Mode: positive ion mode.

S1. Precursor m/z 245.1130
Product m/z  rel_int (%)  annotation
70.0655  14  C4H8N+
72.0448  2  C3H6NO+
72.0810  8  C4H10N+
84.0809  14  C5H10N+
86.0600  5  C4H8NO+
86.0965  2  C5H12N+
90.0553  2  C3H8NO2+
100.0757  15  C5H10NO+
112.1120  3  C7H14N+
114.0662  4
114.0914  7  C6H12NO+
116.0706  5  C5H10NO2+
128.0706  6  C6H10NO2+
128.1072  2  C7H14NO+
130.0865  6  C6H12NO2+
132.0659  2  C5H10NO3+
132.0770  4
138.0551  2  C7H8NO2+
140.0709  2  C7H10NO2+
140.1069  2  C8H14NO+
154.0869  4  C8H12NO2+ loss of C2H5NO3
158.0809  5  C7H12NO3+ loss of C3H5NO2
167.0826  2
172.0970  3  C8H14NO3+ loss of C2H3NO2
174.1019  2
186.0865  4
186.1003  15
197.0924  2  C9H13N2O3+ loss of CH4O2
199.1082  2  C9H15N2O3+ loss of CH2O2
200.0913  2  C9H14NO4+ loss of CH3NO
200.1286  7
209.0919  6  C10H13N2O3+ loss of 2 H2O
227.1027  2  C10H15N2O4+ loss of H2O
229.1548  5
230.0893  11  C9H14N2O5+•
245.1136  100  precursor
C10H17N2O5+; most likely C10H16N2O5 as [M+H]+. No structure assigned. tR 0.4 min.
Ranked candidates for C10H16N2O5 [M+H]+: 0.14 Palythine, COC1=C(N)CC(O)(CO)CC1=NCC(=O)O; 0.07 Prolylglutamic acid, O=C(O)CCC(NC(=O)C1CCCN1)C(=O)O; 0.79 not listed

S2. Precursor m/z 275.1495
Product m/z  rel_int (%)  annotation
61.0612  5
84.0807  8  C5H10N+
85.0764  6  C4H9N2+
107.0489  6  C7H7O+
109.0759  8  C6H9N2+
110.0713  33  C5H8N3+
127.0976  26  C5H11N4+
215.1180  37  C13H15N2O+ loss of CH4N2O
257.1400  60  C14H17N4O+ loss of H2O
275.1493  100  precursor
The ion is C14H19N4O2+. tR 0.6 min.

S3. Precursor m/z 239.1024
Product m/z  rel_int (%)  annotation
58.0656  40  C3H8N+
84.0808  6  C5H10N+
87.0442  28  C4H7O2+
102.0914  61  C5H12NO+
108.0445  8  C6H6NO+
135.0553  8  C7H7N2O+
150.0553  5  C8H8NO2+ loss of C3H7NO2
150.0913  7  C9H12NO+ loss of C2H3NO3
175.0862  10  C10H11N2O+ loss of CH2O2 + H2O
178.0861  55  C10H12NO2+ loss of CH3NO2
194.0813  100  C10H12NO3+ loss of CH3NO
203.0811  16  C11H11N2O2+ loss of 2 H2O
204.0645  6
209.1744  4
221.0918  44  C11H13N2O3+ loss of H2O
222.0758  54  C11H12NO4+ loss of NH3
239.1040  6  precursor
The ion is C11H15N2O4+. tR 0.7 min.
Ranked candidates for C11H14N2O4 [M+H]+: 0.15 Nc1ccc(O)c(C(=O)NCCCC(=O)O)c1 (in silico); 0.85 not listed

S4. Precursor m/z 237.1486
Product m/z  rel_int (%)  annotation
69.0702  9  C5H9+
79.0544  12  C6H7+
91.0543  7  C7H7+
93.0700  13  C7H9+
95.0856  9  C7H11+
107.0495  13  C7H7O+
107.0855  8  C8H11+
117.0699  6  C9H9+
121.0648  100  C8H9O+
122.0678  6
125.0596  12  C7H9O2+
125.0953  5  C8H13O+
131.0858  7  C10H11+
135.0805  61  C9H11O+
145.1006  6  C11H13+ loss of C3H8O3
149.0597  13  C9H9O2+ loss of C5H12O
163.0750  25  C10H11O2+ loss of C4H10O
183.1166  7  C14H15+ loss of 3 H2O
191.1426  8  C13H19O+ loss of CH2O2
201.1283  9  C14H17O+ loss of 2 H2O
219.1379  9  C14H19O2+ loss of H2O
237.1473  99  precursor
The ion is C14H21O3+. tR 2.3 min.

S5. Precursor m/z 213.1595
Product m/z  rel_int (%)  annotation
50.9271  3
61.9752  4
70.0654  35  C4H8N+
72.0810  7  C4H10N+
86.0964  10  C5H12N+
105.1208  5
116.0708  6  C5H10NO2+ loss of C6H11N
167.1546  42  C10H19N2+ loss of CH2O2
213.1598  100  precursor
The ion is C11H21N2O2+. Class: Carboxylic acids and derivatives. tR 2.4 min.

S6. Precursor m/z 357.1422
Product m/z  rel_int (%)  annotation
116.0706  6  C5H10NO2+
117.0129  5
121.0266  6  C5H6NaO2+
129.8766  6
163.0605  48  C6H11O5+
217.0713  28  C10H12NNaO3+•
276.7957  7
321.8122  8
357.1423  100  precursor
The ion is C17H22N2NaO5+. This ion alone may not settle the call. tR 2.9 min.

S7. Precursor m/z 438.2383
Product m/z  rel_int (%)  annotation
53.9862  4
70.0654  4  C4H8N+
147.0438  6  C9H7O2+
155.1177  5  C8H15N2O+
182.0896  4
204.1015  6  C12H14NO2+
229.2516  5
251.0700  51  C16H11O3+
252.0742  6
292.0948  6
293.0810  7  C18H13O4+
322.0908  5
324.1578  18
349.1565  17
350.1387  72  C21H20NO4+ loss of C4H12N2
421.2125  7  C25H29N2O4+ loss of NH3
438.2391  100  precursor
C25H32N3O4+; most likely C25H31N3O4 as [M+H]+. No structure assigned. tR 2.9 min.

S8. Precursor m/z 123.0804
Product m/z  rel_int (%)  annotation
53.0389  4  C4H5+ loss of C4H6O
67.0545  33  C5H7+ loss of C3H4O
72.9373  46
79.0181  5  C5H3O+ loss of C3H8
79.0546  14  C6H7+ loss of C2H4O
81.0700  93  C6H9+ loss of C2H2O
90.9478  16
95.0490  19  C6H7O+ loss of C2H4
95.0854  34  C7H11+ loss of CO
96.0804  6
100.0244  5
105.0696  5  C8H9+ loss of H2O
113.9641  6
123.0804  100  precursor
The ion is C8H11O+. tR 3.0 min.

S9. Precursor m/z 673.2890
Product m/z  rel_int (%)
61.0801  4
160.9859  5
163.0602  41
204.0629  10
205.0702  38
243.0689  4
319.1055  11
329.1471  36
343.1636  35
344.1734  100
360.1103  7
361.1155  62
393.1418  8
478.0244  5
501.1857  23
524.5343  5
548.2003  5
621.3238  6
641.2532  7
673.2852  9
Unknown. tR 3.4 min.

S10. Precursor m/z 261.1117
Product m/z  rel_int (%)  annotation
58.0846  5
85.0648  11  C5H9O+
86.0968  15
95.0491  15  C6H7O+
95.0855  7  C7H11+
96.9549  7
113.0596  100  C6H9O2+
120.0810  9
129.0702  8  C10H9+
133.0647  12  C9H9O+
143.0856  8  C11H11+
149.0236  9  C8H5O3+
165.0693  8  C13H9+ loss of C2H8O4
166.0774  31  C13H10+•
173.0602  11  C11H9O2+ loss of C4H8O2
175.0387  36  C10H7O3+ loss of C5H10O
177.0545  10  C10H9O3+ loss of C5H8O
181.1012  17  C14H13+ loss of CH4O4
199.1116  27  C14H15O+ loss of CH2O3
205.0498  7  C11H9O4+ loss of C4H8
225.0904  10  C15H13O2+ loss of 2 H2O
243.1018  58  C15H15O3+ loss of H2O
261.1108  89  precursor
Precursor ion composition C15H17O4+; no structure assigned. tR 3.5 min.

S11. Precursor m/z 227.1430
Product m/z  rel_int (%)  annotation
62.9341  2
119.0855  5  C9H11+
131.0856  3  C10H11+ loss of C6H8O
143.0850  6  C11H11+ loss of C5H8O
145.1018  5  C11H13+ loss of C5H6O
155.0854  4  C12H11+ loss of C4H8O
157.1012  23  C12H13+ loss of C4H6O
167.0850  3  C13H11+ loss of C3H8O
171.0806  5  C12H11O+ loss of C4H8
171.1168  6  C13H15+ loss of C3H4O
179.0861  3  C14H11+ loss of C2H8O
183.1171  19  C14H15+ loss of C2H4O
185.0959  10  C13H13O+ loss of C3H6
185.1327  15  C14H17+ loss of C2H2O
194.1088  4  C15H14+•
199.1482  15  C15H19+ loss of CO
209.1319  22  C16H17+ loss of H2O
227.1433  100  precursor
Level 3: related to the [M+H-H2O]+ ion of Dehydrocostus lactone, C=C1C(=O)OC2C1CCC(=C)C1CCC(=C)C12, with +CH2 (+14.0157 Da). That gives C16H19O+. Reads as one more CH2 (methylated form or homolog). The formula is firmer than the structure. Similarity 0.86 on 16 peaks. tR 3.6 min.

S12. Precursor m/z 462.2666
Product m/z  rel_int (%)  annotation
81.0701  8  C6H9+
95.0855  10  C7H11+
105.0699  9  C8H9+
107.0854  13  C8H11+
119.0855  9  C9H11+
121.1011  8  C9H13+
126.0219  100  C2H8NO3S+
131.0855  9  C10H11+
133.1013  9  C10H13+
135.1165  6  C10H15+
143.0855  6  C11H11+
145.1013  12  C11H13+
147.1169  8  C11H15+
157.1012  14  C12H13+
159.1167  27  C12H15+
161.1324  7  C12H17+
171.1166  7  C13H15+
183.1171  8  C14H15+
185.1320  16  C14H17+
199.1483  19  C15H19+
201.1638  7  C15H21+
208.0636  27  C7H14NO4S+
209.1325  40  C16H17+
211.1479  9  C16H19+
213.1634  22  C16H21+
223.1473  6  C17H19+
225.1633  8  C17H21+
227.1432  33  C16H19O+
227.1784  16
241.1937  9
295.2419  7  C22H31+
319.2418  42  C24H31+
320.2452  7
337.2522  62  C24H33O+
338.2562  8
462.2668  54  precursor
Tentative composition C26H40NO4S+. tR 3.8 min.

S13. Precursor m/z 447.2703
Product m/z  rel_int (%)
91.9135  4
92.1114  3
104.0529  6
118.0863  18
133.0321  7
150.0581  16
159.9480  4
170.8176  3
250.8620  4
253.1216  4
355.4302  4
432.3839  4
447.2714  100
Unassigned. tR 3.9 min.

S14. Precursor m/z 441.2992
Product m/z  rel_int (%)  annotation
56.9639  4
81.0702  10  C6H9+
93.0700  9  C7H9+
95.0853  10  C7H11+
97.1001  4
107.0855  9  C8H11+
119.0856  17  C9H11+
121.1017  7  C9H13+
132.0767  6
133.1004  6  C10H13+
135.1168  7  C10H15+
137.0594  7  C8H9O2+
145.1010  10  C11H13+
147.1165  7  C11H15+
154.9638  4
157.9278  5
159.1171  8  C12H15+
161.1329  19  C12H17+
163.1107  5
171.1155  5
173.1324  7  C13H17+
177.0548  32  C10H9O3+
187.1488  10  C14H19+
243.2109  100  C18H27+
271.2049  9  C19H27O+
289.2151  9  C19H29O2+
317.2118  7  C20H29O3+
405.2818  5
441.3011  11  precursor
Tentative composition C28H41O4+. tR 4.1 min.

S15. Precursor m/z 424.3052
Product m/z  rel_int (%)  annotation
335.2368  11  C24H31O+ loss of H11NO4
353.2472  30  C24H33O2+ loss of H9NO3
371.2579  100  C24H35O3+ loss of 2 H2O + NH3
372.2609  4
The ion is C24H42NO5+. Class: Steroids and steroid derivatives. tR 4.2 min.

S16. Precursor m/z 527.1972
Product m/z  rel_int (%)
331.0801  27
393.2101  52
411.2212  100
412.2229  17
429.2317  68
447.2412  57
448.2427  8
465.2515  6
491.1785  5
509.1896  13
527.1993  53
No confident match or formula. tR 4.3 min.

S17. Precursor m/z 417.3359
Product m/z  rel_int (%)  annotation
67.0545  6  C5H7+
69.0705  7  C5H9+
81.0700  24  C6H9+
93.0699  15  C7H9+
95.0855  25  C7H11+
105.0697  9  C8H9+
107.0856  22  C8H11+
109.1010  24  C8H13+
119.0856  18  C9H11+
131.0856  5  C10H11+
133.1014  16  C10H13+
135.1170  8  C10H15+
145.1012  31  C11H13+
147.1164  16  C11H15+
149.1327  7  C11H17+
159.1171  26  C12H15+
161.1320  9  C12H17+
167.0708  6  C9H11O3+
171.1170  8  C13H15+
173.1330  9  C13H17+
185.1322  16  C14H17+
199.1478  8  C15H19+
201.1641  7  C15H21+
213.1640  17  C16H21+
215.1796  6  C16H23+
227.1796  10  C17H23+
241.1940  8
253.1951  19
255.2103  9  C19H27+
317.2450  5
363.3038  6  C27H39+ loss of 3 H2O
381.3144  50  C27H41O+ loss of 2 H2O
382.3204  6
399.3260  100  C27H43O2+ loss of H2O
400.3297  16
417.3351  26  precursor
The ion is C27H45O3+. Class: Steroids and steroid derivatives. tR 4.4 min.

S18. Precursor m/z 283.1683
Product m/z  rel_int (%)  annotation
74.0253  5
95.0857  8  C7H11+
121.1015  6  C9H13+
181.1014  23  C14H13+
189.0905  14  C12H13O2+ loss of C7H10
195.1164  12  C15H15+ loss of C4H8O2
203.1065  9  C13H15O2+ loss of C6H8
227.1071  38  C15H15O2+ loss of C4H8
237.1638  100  C18H21+ loss of CH2O2
283.1700  77  precursor
Tentative composition C19H23O2+. tR 4.4 min.

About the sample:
Species: Mus musculus
Mass spectrometer: Q Exactive
Run details: social defeat: SHC; latitude and longitude as deposited: 40.10 N, 107.25 W; setting: chronic disruption of rhythms; material: feces; strain: C57BL/6N; time: day 48; method: C18 reverse phase, positive mode, Q Exactive; treatment: vehicle (borate-buffered saline)
Title: ONR Primary - Stool
Keywords: GNPS, stool, sleep, metabolomics
Accession: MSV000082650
